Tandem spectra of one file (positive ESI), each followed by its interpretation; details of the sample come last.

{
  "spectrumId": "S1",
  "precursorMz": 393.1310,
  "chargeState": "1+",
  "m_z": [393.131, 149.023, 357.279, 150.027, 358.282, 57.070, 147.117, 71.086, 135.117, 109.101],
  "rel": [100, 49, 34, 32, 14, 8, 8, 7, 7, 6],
  "annotation": ["precursor", "C8H5O3+", "", "", "", "C4H9+", "C11H15+", "C5H11+", "C10H15+", "C8H13+"]
}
C21H22NaO6+; most likely C21H22O6 as [M+Na]+. No structure assigned. tR 4.6 min.

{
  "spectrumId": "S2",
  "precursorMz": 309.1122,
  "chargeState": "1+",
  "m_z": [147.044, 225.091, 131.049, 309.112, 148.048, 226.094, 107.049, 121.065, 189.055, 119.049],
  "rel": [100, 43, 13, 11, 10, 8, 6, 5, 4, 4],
  "annotation": ["C9H7O2+", "C15H13O2+", "C9H7O+", "precursor", "", "", "C7H7O+", "C8H9O+", "C11H9O3+", "C8H7O+"]
}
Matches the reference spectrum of Bisdemethoxycurcumin. Formula C19H16O4, ion [M+H]+, structure O=C(C=Cc1ccc(O)cc1)CC(=O)C=Cc1ccc(O)cc1. Alternative with the same formula: 5-hydroxy-1,7-bis(4-hydroxyphenyl)hepta-1,4,6-trien-3-one (O=C(C=Cc1ccc(O)cc1)C=C(O)C=Cc1ccc(O)cc1). tR 4.5 min.

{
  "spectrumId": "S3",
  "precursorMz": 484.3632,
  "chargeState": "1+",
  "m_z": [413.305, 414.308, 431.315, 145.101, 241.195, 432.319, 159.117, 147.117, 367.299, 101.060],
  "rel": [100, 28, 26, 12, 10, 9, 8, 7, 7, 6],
  "annotation": ["C27H41O3+", "", "C27H43O4+", "C11H13+", "C18H25+", "", "C12H15+", "C11H15+", "", ""]
}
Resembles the [M+NH4]+ spectrum of trihydroxycholestanoic acid (CC(CCCC(C)C1CCC2C3C(O)CC4CC(O)CCC4(C)C3CC(O)C12C)C(=O)O, m/z 468.3684); the precursor differs by +O. Formula C27H46O6, [M+NH4]+. The formula is firmer than the structure. tR 4.5 min.

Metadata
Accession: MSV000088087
